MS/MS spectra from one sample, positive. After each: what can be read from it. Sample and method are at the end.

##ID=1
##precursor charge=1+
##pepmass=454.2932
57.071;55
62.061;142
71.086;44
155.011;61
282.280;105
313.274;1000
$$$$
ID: Fragments are those of a lysophosphatidylethanolamine. Mass fits LPE 16:0, C21H44NO7P, as [M+H]+. It comes off at 75.1 min.
Peak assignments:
  57.071 C4H9+
  62.061 C2H8NO+
  71.086 C5H11+
  155.011 C3H8O5P+

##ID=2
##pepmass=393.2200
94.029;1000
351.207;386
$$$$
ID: No annotation. It comes off at 75.8 min.

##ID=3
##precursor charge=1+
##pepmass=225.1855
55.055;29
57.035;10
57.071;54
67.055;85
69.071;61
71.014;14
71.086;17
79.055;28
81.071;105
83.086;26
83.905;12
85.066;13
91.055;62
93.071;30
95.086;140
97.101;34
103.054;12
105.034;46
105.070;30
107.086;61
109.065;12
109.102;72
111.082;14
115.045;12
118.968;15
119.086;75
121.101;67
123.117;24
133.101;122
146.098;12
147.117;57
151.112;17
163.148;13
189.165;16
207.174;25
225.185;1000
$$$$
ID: The ion is C14H25O2+. Estimated probability 1.00. It comes off at 74.9 min.
Peak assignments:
  55.055 C4H7+
  57.035 C3H5O+
  57.071 C4H9+
  67.055 C5H7+
  69.071 C5H9+
  71.014 C3H3O2+
  71.086 C5H11+
  79.055 C6H7+
  81.071 C6H9+
  83.086 C6H11+
  85.066 C5H9O+
  91.055 C7H7+
  93.071 C7H9+
  95.086 C7H11+
  97.101 C7H13+
  103.054 C8H7+
  105.070 C8H9+
  107.086 C8H11+
  109.065 C7H9O+
  109.102 C8H13+
  111.082 C7H11O+
  119.086 C9H11+
  121.101 C9H13+
  123.117 C9H15+
  147.117 C11H15+ (C3H10O2 lost)
  189.165 C14H21+ (2 H2O lost)
  225.185 C14H25O2+ (precursor)

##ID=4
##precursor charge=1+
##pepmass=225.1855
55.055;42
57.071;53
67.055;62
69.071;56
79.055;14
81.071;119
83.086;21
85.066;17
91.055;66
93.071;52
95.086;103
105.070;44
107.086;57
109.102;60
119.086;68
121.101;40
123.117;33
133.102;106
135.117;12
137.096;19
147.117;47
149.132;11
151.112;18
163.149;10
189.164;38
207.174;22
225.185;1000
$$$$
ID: The ion is C14H25O2+. Estimated probability 1.00. It comes off at 74.8 min.
Peak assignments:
  55.055 C4H7+
  57.071 C4H9+
  67.055 C5H7+
  69.071 C5H9+
  79.055 C6H7+
  81.071 C6H9+
  83.086 C6H11+
  85.066 C5H9O+
  91.055 C7H7+
  93.071 C7H9+
  95.086 C7H11+
  105.070 C8H9+
  107.086 C8H11+
  109.102 C8H13+
  119.086 C9H11+
  121.101 C9H13+
  123.117 C9H15+
  135.117 C10H15+ (C4H10O2 lost)
  137.096 C9H13O+ (C5H12O lost)
  147.117 C11H15+ (C3H10O2 lost)
  151.112 C10H15O+ (C4H10O lost)
  163.149 C12H19+ (C2H6O2 lost)
  225.185 C14H25O2+ (precursor)

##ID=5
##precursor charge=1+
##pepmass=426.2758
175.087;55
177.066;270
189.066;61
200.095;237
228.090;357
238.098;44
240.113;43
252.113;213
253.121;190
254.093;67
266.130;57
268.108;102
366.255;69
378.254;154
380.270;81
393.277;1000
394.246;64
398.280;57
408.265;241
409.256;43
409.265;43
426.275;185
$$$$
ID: No annotation. It comes off at 74.7 min.

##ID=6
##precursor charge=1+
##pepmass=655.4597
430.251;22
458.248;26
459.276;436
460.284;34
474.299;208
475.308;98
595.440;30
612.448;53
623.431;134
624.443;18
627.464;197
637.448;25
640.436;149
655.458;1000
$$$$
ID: Formula only (level 4): C40H62O7, [M+H]+. It comes off at 75.5 min.
Peak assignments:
  459.276 C27H39O6+
  474.299 C28H42O6+•
  475.308 C28H43O6+
  595.440 C38H59O5+ (C2H4O2 lost)
  627.464 C39H63O6+ (CO lost)
  637.448 C40H61O6+ (H2O lost)
  640.436 C39H60O7+•
  655.458 C40H63O7+ (precursor)

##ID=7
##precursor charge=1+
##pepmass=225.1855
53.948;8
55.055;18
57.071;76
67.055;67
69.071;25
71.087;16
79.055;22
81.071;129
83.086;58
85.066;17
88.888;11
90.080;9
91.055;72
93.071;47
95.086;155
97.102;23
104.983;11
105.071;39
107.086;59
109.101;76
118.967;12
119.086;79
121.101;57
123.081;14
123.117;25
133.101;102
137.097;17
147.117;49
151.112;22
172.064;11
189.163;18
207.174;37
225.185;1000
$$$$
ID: The ion is C14H25O2+. Estimated probability 1.00. It comes off at 74.8 min.
Peak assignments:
  55.055 C4H7+
  57.071 C4H9+
  67.055 C5H7+
  69.071 C5H9+
  71.087 C5H11+
  79.055 C6H7+
  81.071 C6H9+
  83.086 C6H11+
  85.066 C5H9O+
  91.055 C7H7+
  93.071 C7H9+
  95.086 C7H11+
  97.102 C7H13+
  105.071 C8H9+
  107.086 C8H11+
  109.101 C8H13+
  119.086 C9H11+
  121.101 C9H13+
  123.081 C8H11O+
  123.117 C9H15+
  137.097 C9H13O+ (C5H12O lost)
  147.117 C11H15+ (C3H10O2 lost)
  151.112 C10H15O+ (C4H10O lost)
  225.185 C14H25O2+ (precursor)

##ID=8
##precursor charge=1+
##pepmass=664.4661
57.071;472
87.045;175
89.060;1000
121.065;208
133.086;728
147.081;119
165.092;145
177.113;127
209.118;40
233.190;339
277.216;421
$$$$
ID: C34H66NO11+; most likely C34H62O11 as [M+NH4]+. No structure assigned. Estimated probability 0.98. It comes off at 75.6 min.
Possible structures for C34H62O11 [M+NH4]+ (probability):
  Oxtoxynol-10, CC(C)(C)CC(C)(C)c1ccc(OCCOCCOCCOCCOCCOCCOCCOCCOCCOCCO)cc1 (48%)
  CCCCCCCCc1ccc(OCCOCCOCCOCCOCCOCCOCCOCCOCCOCCO)cc1 (10%)
  not listed (42%)
Peak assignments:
  57.071 C4H9+
  87.045 C4H7O2+
  89.060 C4H9O2+
  121.065 C8H9O+
  133.086 C6H13O3+
  147.081 C10H11O+
  165.092 C10H13O2+
  177.113 C8H17O4+
  209.118 C12H17O3+

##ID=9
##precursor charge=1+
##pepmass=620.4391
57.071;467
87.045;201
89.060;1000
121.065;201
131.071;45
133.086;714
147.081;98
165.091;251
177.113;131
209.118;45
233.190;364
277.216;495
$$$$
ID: C32H62NO10+; most likely C32H58O10 as [M+NH4]+. No structure assigned. Estimated probability 0.98. It comes off at 75.6 min.
Possible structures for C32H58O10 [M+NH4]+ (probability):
  Igepal CA, CC(C)(C)CC(C)(C)c1ccc(OCCOCCOCCOCCOCCOCCOCCOCCOCCO)cc1 (48%)
  CCCCCCCCc1ccc(OCCOCCOCCOCCOCCOCCOCCOCCOCCO)cc1 (10%)
  not listed (42%)
Peak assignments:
  57.071 C4H9+
  87.045 C4H7O2+
  89.060 C4H9O2+
  121.065 C8H9O+
  131.071 C6H11O3+
  133.086 C6H13O3+
  147.081 C10H11O+
  165.091 C10H13O2+
  177.113 C8H17O4+
  209.118 C12H17O3+

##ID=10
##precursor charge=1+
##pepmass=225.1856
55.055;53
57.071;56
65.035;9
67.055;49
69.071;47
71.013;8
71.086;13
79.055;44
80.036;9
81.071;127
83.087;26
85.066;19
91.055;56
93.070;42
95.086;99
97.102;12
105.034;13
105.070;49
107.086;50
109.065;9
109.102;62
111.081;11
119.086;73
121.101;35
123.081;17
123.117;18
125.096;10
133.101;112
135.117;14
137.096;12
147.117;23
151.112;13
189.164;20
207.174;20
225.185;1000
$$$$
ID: The ion is C14H25O2+. Estimated probability 1.00. It comes off at 74.8 min.
Peak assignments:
  55.055 C4H7+
  57.071 C4H9+
  67.055 C5H7+
  69.071 C5H9+
  71.013 C3H3O2+
  71.086 C5H11+
  79.055 C6H7+
  81.071 C6H9+
  83.087 C6H11+
  85.066 C5H9O+
  91.055 C7H7+
  93.070 C7H9+
  95.086 C7H11+
  97.102 C7H13+
  105.070 C8H9+
  107.086 C8H11+
  109.065 C7H9O+
  109.102 C8H13+
  111.081 C7H11O+
  119.086 C9H11+
  121.101 C9H13+
  123.081 C8H11O+
  123.117 C9H15+
  125.096 C8H13O+
  135.117 C10H15+ (C4H10O2 lost)
  137.096 C9H13O+ (C5H12O lost)
  147.117 C11H15+ (C3H10O2 lost)
  151.112 C10H15O+ (C4H10O lost)
  189.164 C14H21+ (2 H2O lost)
  225.185 C14H25O2+ (precursor)

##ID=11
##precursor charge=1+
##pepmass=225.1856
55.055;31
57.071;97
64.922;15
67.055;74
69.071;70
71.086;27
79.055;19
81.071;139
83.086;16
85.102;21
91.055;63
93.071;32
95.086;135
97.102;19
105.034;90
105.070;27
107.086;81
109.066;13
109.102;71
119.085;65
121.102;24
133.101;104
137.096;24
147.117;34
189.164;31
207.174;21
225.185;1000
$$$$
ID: The ion is C14H25O2+. Estimated probability 1.00. It comes off at 74.9 min.
Peak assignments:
  55.055 C4H7+
  57.071 C4H9+
  67.055 C5H7+
  69.071 C5H9+
  71.086 C5H11+
  79.055 C6H7+
  81.071 C6H9+
  83.086 C6H11+
  85.102 C6H13+
  91.055 C7H7+
  93.071 C7H9+
  95.086 C7H11+
  97.102 C7H13+
  105.070 C8H9+
  107.086 C8H11+
  109.066 C7H9O+
  109.102 C8H13+
  119.085 C9H11+
  121.102 C9H13+
  147.117 C11H15+ (C3H10O2 lost)
  189.164 C14H21+ (2 H2O lost)
  225.185 C14H25O2+ (precursor)

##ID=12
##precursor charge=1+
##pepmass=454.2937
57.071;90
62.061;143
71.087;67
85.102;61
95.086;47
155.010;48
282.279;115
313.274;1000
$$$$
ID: LPE 16:0, C21H44NO7P, [M+H]+; lysophosphatidylethanolamine by its class-specific fragments. It comes off at 75.0 min.
Peak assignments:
  57.071 C4H9+
  62.061 C2H8NO+
  71.087 C5H11+
  85.102 C6H13+
  95.086 C7H11+

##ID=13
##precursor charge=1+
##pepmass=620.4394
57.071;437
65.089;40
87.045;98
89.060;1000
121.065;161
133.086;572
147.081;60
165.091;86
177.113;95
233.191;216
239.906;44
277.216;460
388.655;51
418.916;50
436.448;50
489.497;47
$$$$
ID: C32H62NO10+; most likely C32H58O10 as [M+NH4]+. No structure assigned. Estimated probability 0.96. It comes off at 75.6 min.
Possible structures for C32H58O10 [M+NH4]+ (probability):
  Igepal CA, CC(C)(C)CC(C)(C)c1ccc(OCCOCCOCCOCCOCCOCCOCCOCCOCCO)cc1 (48%)
  CCCCCCCCc1ccc(OCCOCCOCCOCCOCCOCCOCCOCCOCCO)cc1 (10%)
  not listed (42%)
Peak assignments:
  57.071 C4H9+
  87.045 C4H7O2+
  89.060 C4H9O2+
  121.065 C8H9O+
  133.086 C6H13O3+
  147.081 C10H11O+
  177.113 C8H17O4+
  233.191 C16H25O+

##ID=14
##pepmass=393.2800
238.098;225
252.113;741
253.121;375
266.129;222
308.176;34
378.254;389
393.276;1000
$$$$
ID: Not annotated. It comes off at 74.9 min.

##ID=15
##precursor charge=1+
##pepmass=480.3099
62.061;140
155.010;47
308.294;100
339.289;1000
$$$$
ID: Level 3: LPE 18:1 | C23H46NO7P | [M+H]+. It comes off at 75.4 min.
Peak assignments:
  62.061 C2H8NO+
  155.010 C3H8O5P+

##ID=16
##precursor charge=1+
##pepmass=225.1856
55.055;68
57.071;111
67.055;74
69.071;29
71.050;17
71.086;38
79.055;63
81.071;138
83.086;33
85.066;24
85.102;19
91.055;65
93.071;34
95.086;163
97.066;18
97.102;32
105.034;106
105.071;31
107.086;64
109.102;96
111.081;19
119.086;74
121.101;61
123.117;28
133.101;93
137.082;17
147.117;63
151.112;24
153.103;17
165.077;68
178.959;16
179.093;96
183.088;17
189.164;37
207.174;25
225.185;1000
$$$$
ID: The ion is C14H25O2+. Estimated probability 0.99. It comes off at 74.9 min.
Peak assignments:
  55.055 C4H7+
  57.071 C4H9+
  67.055 C5H7+
  69.071 C5H9+
  71.050 C4H7O+
  71.086 C5H11+
  79.055 C6H7+
  81.071 C6H9+
  83.086 C6H11+
  85.066 C5H9O+
  85.102 C6H13+
  91.055 C7H7+
  93.071 C7H9+
  95.086 C7H11+
  97.066 C6H9O+
  97.102 C7H13+
  105.071 C8H9+
  107.086 C8H11+
  109.102 C8H13+
  111.081 C7H11O+
  119.086 C9H11+
  121.101 C9H13+
  123.117 C9H15+
  147.117 C11H15+ (C3H10O2 lost)
  151.112 C10H15O+ (C4H10O lost)
  225.185 C14H25O2+ (precursor)

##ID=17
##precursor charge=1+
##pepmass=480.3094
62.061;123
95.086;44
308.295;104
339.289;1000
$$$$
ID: Fragments are those of a lysophosphatidylethanolamine. Mass fits LPE 18:1, C23H46NO7P, as [M+H]+. It comes off at 75.7 min.
Peak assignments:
  62.061 C2H8NO+
  95.086 C7H11+

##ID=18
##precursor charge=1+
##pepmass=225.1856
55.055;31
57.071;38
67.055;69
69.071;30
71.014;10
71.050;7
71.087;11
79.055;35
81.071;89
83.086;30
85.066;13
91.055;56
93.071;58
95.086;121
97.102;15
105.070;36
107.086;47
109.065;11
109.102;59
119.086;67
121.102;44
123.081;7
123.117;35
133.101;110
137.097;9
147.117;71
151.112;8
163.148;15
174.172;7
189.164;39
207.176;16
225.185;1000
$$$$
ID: The ion is C14H25O2+. Estimated probability 1.00. It comes off at 74.8 min.
Peak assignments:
  55.055 C4H7+
  57.071 C4H9+
  67.055 C5H7+
  69.071 C5H9+
  71.014 C3H3O2+
  71.050 C4H7O+
  71.087 C5H11+
  79.055 C6H7+
  81.071 C6H9+
  83.086 C6H11+
  85.066 C5H9O+
  91.055 C7H7+
  93.071 C7H9+
  95.086 C7H11+
  97.102 C7H13+
  105.070 C8H9+
  107.086 C8H11+
  109.065 C7H9O+
  109.102 C8H13+
  119.086 C9H11+
  121.102 C9H13+
  123.081 C8H11O+
  123.117 C9H15+
  137.097 C9H13O+ (C5H12O lost)
  147.117 C11H15+ (C3H10O2 lost)
  151.112 C10H15O+ (C4H10O lost)
  163.148 C12H19+ (C2H6O2 lost)
  207.176 C14H23O+ (H2O lost)
  225.185 C14H25O2+ (precursor)

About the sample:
Sample origin: Streptomyces coelicolor
Mass spectrometer: Diones UltiMate 3000
Preparation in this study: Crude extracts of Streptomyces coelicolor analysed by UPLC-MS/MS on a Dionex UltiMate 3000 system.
Study: Streptomyces data August 2019
